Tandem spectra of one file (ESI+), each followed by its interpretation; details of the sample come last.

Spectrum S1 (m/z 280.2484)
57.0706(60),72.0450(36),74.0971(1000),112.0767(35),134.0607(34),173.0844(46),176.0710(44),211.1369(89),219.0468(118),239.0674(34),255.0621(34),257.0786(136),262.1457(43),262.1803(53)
No confident match or formula. Retention 275 s.

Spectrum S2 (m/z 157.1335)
69.0705(174) = C5H9+,72.0450(838) = C3H6NO+,112.0760(1000) = C6H10NO+,157.1336(115) = precursor
C8H17N2O+; most likely C8H16N2O as [M+H]+. No structure assigned. (p = 0.96). Retention 276 s.
Possible structures for C8H16N2O [M+H]+ (probability): N,N-dimethylpiperidine-1-carboxamide, CN(C)C(=O)N1CCCCC1: 0.43; other: 0.57

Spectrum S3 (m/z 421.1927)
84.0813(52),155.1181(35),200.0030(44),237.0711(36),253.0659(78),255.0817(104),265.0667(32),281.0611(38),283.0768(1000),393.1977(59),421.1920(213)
Not annotated. Retention 276 s.

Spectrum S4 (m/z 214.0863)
100.1125(75),114.0917(52),142.0861(54),158.0965(137) = C11H12N+,168.0809(47) = C12H10N+,168.1384(76),186.0914(1000) = C12H12NO+,196.1332(81),196.1688(49),214.0864(677) = precursor
Composition C13H12NO2+; not identified further. (p = 1.00). Retention 279 s.

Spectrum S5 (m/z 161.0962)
91.0547(33) = C7H7+,105.0703(544) = C8H9+,119.0858(92) = C9H11+,133.0650(755) = C9H9O+,133.1013(65) = C10H13+,137.9870(31),161.0959(1000) = precursor
Composition C11H13O+; not identified further. (p = 1.00). Retention 281 s.

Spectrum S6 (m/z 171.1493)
55.0550(84) = C4H7+,72.0451(847) = C3H6NO+,83.0861(246) = C6H11+,89.0715(1000) = C3H9N2O+,171.1493(871) = precursor
C9H19N2O+; most likely C9H18N2O as [M+H]+. No structure assigned. (p = 0.91). Retention 281 s.
Possible structures for C9H18N2O [M+H]+ (probability): 3-Cyclohexyl-1,1-dimethylurea, CN(C)C(=O)NC1CCCCC1: 0.14; other: 0.86

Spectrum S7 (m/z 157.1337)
69.0705(180) = C5H9+,72.0450(880) = C3H6NO+,112.0760(1000) = C6H10NO+,157.1336(120) = precursor
C8H17N2O+; most likely C8H16N2O as [M+H]+. No structure assigned. (p = 0.96). Retention 282 s.
Possible structures for C8H16N2O [M+H]+ (probability): N,N-dimethylpiperidine-1-carboxamide, CN(C)C(=O)N1CCCCC1: 0.43; other: 0.57

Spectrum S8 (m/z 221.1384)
55.0549(115) = C4H7+,57.0706(272) = C4H9+,59.0498(327) = C3H7O+,83.0861(40),87.0446(404) = C4H7O2+,89.0602(218) = C4H9O2+,101.0965(95) = C6H13O+,103.0394(1000) = C4H7O3+,103.0757(476) = C5H11O2+,107.0706(40),119.0705(181) = C5H11O3+
C10H21O5+; most likely C10H20O5 as [M+H]+. No structure assigned. (p = 0.96). Retention 284 s.
Possible structures for C10H20O5 [M+H]+ (probability): 2-[2-(2-butoxyethoxy)ethoxy]acetic acid, CCCCOCCOCCOCC(=O)O: 0.34; other: 0.66

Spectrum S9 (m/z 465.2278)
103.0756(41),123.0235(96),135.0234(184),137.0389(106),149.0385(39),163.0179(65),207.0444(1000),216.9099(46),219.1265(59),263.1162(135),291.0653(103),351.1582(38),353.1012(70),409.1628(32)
Not annotated. Retention 285 s.

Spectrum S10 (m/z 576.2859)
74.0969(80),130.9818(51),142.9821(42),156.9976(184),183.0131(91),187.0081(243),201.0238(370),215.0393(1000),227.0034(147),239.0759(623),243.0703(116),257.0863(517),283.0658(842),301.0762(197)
Not annotated. Retention 285 s.

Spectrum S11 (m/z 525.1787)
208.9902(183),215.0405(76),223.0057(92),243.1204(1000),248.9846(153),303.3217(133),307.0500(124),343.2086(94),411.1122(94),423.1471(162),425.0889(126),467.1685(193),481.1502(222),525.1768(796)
Not annotated. Retention 285 s.

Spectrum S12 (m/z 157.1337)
69.0705(170) = C5H9+,72.0450(853) = C3H6NO+,112.0759(1000) = C6H10NO+,157.1335(127) = precursor
C8H17N2O+; most likely C8H16N2O as [M+H]+. No structure assigned. (p = 0.96). Retention 288 s.
Possible structures for C8H16N2O [M+H]+ (probability): N,N-dimethylpiperidine-1-carboxamide, CN(C)C(=O)N1CCCCC1: 0.43; other: 0.57

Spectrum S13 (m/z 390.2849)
67.0548(79) = C5H7+,72.0447(165) = C3H6NO+,74.0970(1000) = C4H12N+,109.0652(836) = C7H9O+,114.0916(143) = C6H12NO+,123.0809(288) = C8H11O+,210.1855(104) = C13H24NO+,219.2504(130),238.1788(78),240.1952(107),291.1952(140),318.2435(191) = C20H32NO2+,336.2532(152),354.2603(93)
C20H40NO6+; most likely C20H39NO6 as [M+H]+. No structure assigned. (p = 0.94). Retention 289 s.

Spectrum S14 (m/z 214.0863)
158.0965(156) = C11H12N+,168.0803(49),168.1385(125),186.0914(1000) = C12H12NO+,196.1334(128),214.0863(620) = precursor
Composition C13H12NO2+; not identified further. (p = 1.00). Retention 291 s.

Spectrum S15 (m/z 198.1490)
55.0549(39),72.0450(1000) = C3H6NO+,79.0548(72) = C6H7+,83.0862(58) = C6H11+,97.1016(50) = C7H13+,107.0859(238) = C8H11+,114.0917(93) = C6H12NO+,125.0964(168) = C8H13O+,135.0806(119) = C9H11O+,153.0911(130) = C9H13O2+,170.1541(372) = C10H20NO+,180.1386(48) = C11H18NO+,181.0021(34),198.1488(343) = precursor
Composition C11H20NO2+; not identified further. (p = 1.00). Retention 292 s.

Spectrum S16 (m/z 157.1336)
69.0705(169) = C5H9+,72.0450(833) = C3H6NO+,112.0759(1000) = C6H10NO+,134.0092(50),143.0145(33),157.1333(122) = precursor
C8H17N2O+; most likely C8H16N2O as [M+H]+. No structure assigned. (p = 0.96). Retention 299 s.
Possible structures for C8H16N2O [M+H]+ (probability): N,N-dimethylpiperidine-1-carboxamide, CN(C)C(=O)N1CCCCC1: 0.43; other: 0.57

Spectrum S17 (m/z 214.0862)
158.0965(154) = C11H12N+,168.0810(50) = C12H10N+,168.1383(50),186.0914(1000) = C12H12NO+,196.1332(48),214.0863(600) = precursor
Composition C13H12NO2+; not identified further. (p = 1.00). Retention 299 s.

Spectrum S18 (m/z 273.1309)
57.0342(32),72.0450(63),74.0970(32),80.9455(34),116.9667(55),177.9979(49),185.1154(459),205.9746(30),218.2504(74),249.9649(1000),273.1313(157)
No confident match or formula. Retention 300 s.

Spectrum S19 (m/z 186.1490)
55.0549(36),69.0705(247) = C5H9+,84.0813(37),86.0970(389) = C5H12N+,112.0760(1000) = C6H10NO+,130.0864(68) = C6H12NO2+,140.1435(52) = C9H18N+,168.1384(414) = C10H18NO+,170.9678(758),186.1488(701) = precursor
C10H20NO2+; most likely C10H19NO2 as [M+H]+. No structure assigned. (p = 0.93). Retention 301 s.

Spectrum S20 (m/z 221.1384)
57.0705(261) = C4H9+,59.0498(732) = C3H7O+,60.0532(148),72.0450(432),87.0446(409) = C4H7O2+,89.0602(375) = C4H9O2+,103.0394(1000) = C4H7O3+,103.0757(489) = C5H11O2+,109.0654(146) = C7H9O+,119.0709(164) = C5H11O3+,119.0853(145) = C9H11+,132.0809(269),161.1328(174),176.0528(671)
Composition C10H21O5+; not identified further. (p = 0.98). Retention 302 s.
Possible structures for C10H20O5 [M+H]+ (probability): 15-Crown-5, C1COCCOCCOCCOCCO1: 0.23; 3-(2-butoxyethoxy)propyl hydrogen carbonate, CCCCOCCOCCCOC(=O)O: 0.05; other: 0.72

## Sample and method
Acquired on: Q Exactive HF
Preparation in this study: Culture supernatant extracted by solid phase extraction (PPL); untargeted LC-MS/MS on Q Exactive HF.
Sample: material: culture supernatant; extract: solid phase extraction (PPL)
Title: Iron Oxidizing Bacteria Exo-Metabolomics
